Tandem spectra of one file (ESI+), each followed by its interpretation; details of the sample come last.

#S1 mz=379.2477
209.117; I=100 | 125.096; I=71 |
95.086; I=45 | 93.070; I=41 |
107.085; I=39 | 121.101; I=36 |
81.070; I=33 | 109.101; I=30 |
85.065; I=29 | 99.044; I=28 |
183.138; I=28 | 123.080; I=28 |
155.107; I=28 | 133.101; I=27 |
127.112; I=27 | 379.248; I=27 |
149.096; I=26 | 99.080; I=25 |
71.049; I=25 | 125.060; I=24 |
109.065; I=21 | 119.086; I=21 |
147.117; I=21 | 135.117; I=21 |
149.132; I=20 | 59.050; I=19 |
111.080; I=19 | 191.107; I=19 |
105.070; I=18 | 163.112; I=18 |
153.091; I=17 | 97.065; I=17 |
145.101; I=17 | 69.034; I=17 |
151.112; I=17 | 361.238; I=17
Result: Composition C22H35O5+; not identified further. Estimated probability 1.00. Retention time: 3.3 min.
Peaks:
379.248 C22H35O5+ (precursor)
361.238 C22H33O4+ loss of H2O
209.117 C12H17O3+
191.107 C12H15O2+
183.138 C11H19O2+
163.112 C11H15O+
155.107 C9H15O2+
153.091 C9H13O2+
151.112 C10H15O+
149.132 C11H17+
149.096 C10H13O+
147.117 C11H15+
145.101 C11H13+
135.117 C10H15+
133.101 C10H13+
127.112 C8H15O+
125.060 C7H9O2+
119.086 C9H11+
111.080 C7H11O+
109.101 C8H13+
109.065 C7H9O+
107.085 C8H11+
105.070 C8H9+
99.080 C6H11O+
99.044 C5H7O2+
97.065 C6H9O+
95.086 C7H11+
93.070 C7H9+
85.065 C5H9O+
81.070 C6H9+
71.049 C4H7O+
69.034 C4H5O+
59.050 C3H7O+

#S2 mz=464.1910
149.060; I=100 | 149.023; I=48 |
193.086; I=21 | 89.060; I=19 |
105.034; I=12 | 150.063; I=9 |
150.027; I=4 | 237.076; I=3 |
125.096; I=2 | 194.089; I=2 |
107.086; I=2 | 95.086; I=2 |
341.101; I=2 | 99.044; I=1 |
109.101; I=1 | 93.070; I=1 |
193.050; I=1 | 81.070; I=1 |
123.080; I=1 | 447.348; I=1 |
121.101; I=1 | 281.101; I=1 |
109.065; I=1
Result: Likely formula C23H26O9 ([M+NH4]+, ion C23H30NO9+). Estimated probability 0.99. Retention time: 3.3 min.
Possible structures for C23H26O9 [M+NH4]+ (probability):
O=C(OCCOCCOC(=O)c1ccccc1C(=O)OCCOCCO)c1ccccc1 (in silico): 23%
other: 77%
Peaks:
193.086 C11H13O3+
149.060 C9H9O2+
149.023 C8H5O3+
105.034 C7H5O+
89.060 C4H9O2+

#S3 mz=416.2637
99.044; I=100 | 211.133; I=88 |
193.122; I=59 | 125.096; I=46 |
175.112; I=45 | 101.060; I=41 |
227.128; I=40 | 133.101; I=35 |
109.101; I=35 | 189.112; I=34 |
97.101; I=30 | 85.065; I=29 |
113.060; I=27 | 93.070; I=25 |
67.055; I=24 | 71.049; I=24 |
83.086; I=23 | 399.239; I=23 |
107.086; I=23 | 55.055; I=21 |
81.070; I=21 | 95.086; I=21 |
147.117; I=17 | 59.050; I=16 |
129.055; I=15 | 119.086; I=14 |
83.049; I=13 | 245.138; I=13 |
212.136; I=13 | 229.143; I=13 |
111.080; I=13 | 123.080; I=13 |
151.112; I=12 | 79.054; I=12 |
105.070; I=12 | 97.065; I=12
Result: Likely formula C21H34O7 ([M+NH4]+, ion C21H38NO7+). Estimated probability 0.97. Retention time: 3.3 min.
Peaks:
399.239 C21H35O7+ loss of NH3
245.138 C12H21O5+
229.143 C12H21O4+
227.128 C12H19O4+
211.133 C12H19O3+
193.122 C12H17O2+
189.112 C9H17O4+
175.112 C12H15O+
151.112 C10H15O+
147.117 C11H15+
133.101 C10H13+
129.055 C6H9O3+
119.086 C9H11+
113.060 C6H9O2+
111.080 C7H11O+
109.101 C8H13+
107.086 C8H11+
105.070 C8H9+
101.060 C5H9O2+
99.044 C5H7O2+
97.101 C7H13+
97.065 C6H9O+
95.086 C7H11+
93.070 C7H9+
85.065 C5H9O+
83.086 C6H11+
83.049 C5H7O+
81.070 C6H9+
79.054 C6H7+
71.049 C4H7O+
67.055 C5H7+
59.050 C3H7O+
55.055 C4H7+

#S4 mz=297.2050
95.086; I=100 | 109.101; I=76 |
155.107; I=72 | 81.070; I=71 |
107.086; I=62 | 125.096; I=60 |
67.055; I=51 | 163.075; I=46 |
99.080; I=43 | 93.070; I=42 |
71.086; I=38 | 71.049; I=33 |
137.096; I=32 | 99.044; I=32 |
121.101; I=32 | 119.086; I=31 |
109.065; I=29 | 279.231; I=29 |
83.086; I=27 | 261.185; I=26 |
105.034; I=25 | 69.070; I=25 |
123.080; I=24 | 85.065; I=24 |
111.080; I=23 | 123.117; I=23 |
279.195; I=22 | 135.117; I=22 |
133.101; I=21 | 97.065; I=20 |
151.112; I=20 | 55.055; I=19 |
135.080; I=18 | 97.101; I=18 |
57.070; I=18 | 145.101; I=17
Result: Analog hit: FA 18:3;O | [M+H]+ | delta +1.9793 | +O -CH2. Formula C17H28O4, [M+H]+. Treat the relationship as a lead only. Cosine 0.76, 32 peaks. Retention time: 3.3 min.
Peaks:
279.195 C17H27O3+ loss of H2O
155.107 C9H15O2+
151.112 C10H15O+
145.101 C11H13+
137.096 C9H13O+
135.117 C10H15+
135.080 C9H11O+
133.101 C10H13+
123.117 C9H15+
119.086 C9H11+
111.080 C7H11O+
109.101 C8H13+
109.065 C7H9O+
107.086 C8H11+
99.080 C6H11O+
99.044 C5H7O2+
97.101 C7H13+
97.065 C6H9O+
95.086 C7H11+
93.070 C7H9+
85.065 C5H9O+
83.086 C6H11+
81.070 C6H9+
71.086 C5H11+
71.049 C4H7O+
69.070 C5H9+
67.055 C5H7+
57.070 C4H9+
55.055 C4H7+

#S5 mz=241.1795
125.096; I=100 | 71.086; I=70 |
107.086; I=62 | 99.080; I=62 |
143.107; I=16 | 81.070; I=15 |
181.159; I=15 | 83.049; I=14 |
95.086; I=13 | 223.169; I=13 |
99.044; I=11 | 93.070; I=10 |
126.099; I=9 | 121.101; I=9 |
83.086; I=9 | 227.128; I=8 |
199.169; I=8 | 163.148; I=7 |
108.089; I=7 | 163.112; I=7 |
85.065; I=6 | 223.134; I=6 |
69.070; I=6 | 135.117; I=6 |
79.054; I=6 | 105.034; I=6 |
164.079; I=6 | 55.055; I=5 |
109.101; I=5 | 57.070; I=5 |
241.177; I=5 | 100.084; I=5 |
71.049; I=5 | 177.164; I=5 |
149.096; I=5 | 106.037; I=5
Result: Likely formula C14H24O3 ([M+H]+, ion C14H25O3+). Estimated probability 0.81. Retention time: 3.3 min.
Peaks:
223.169 C14H23O2+ loss of H2O
199.169 C12H23O2+ loss of C2H2O
181.159 C12H21O+ loss of C2H4O2
177.164 C13H21+ loss of CH2O2 + H2O
163.148 C12H19+ loss of C2H6O3
163.112 C11H15O+ loss of C3H10O2
143.107 C8H15O2+ loss of C6H10O
135.117 C10H15+
109.101 C8H13+
107.086 C8H11+
105.034 C7H5O+
99.080 C6H11O+
99.044 C5H7O2+
95.086 C7H11+
93.070 C7H9+
85.065 C5H9O+
83.086 C6H11+
83.049 C5H7O+
81.070 C6H9+
79.054 C6H7+
71.086 C5H11+
71.049 C4H7O+
69.070 C5H9+
57.070 C4H9+
55.055 C4H7+

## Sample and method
Organism or sample type: Homo sapiens
MS platform: Q Exactive
Sample: material: arm skin swab; extract: ethanol-water (9:1); time: day 7; method: C18 reverse phase, positive ESI, Q Exactive
Tags: SEED, untargeted metabolomics, fecal
MassIVE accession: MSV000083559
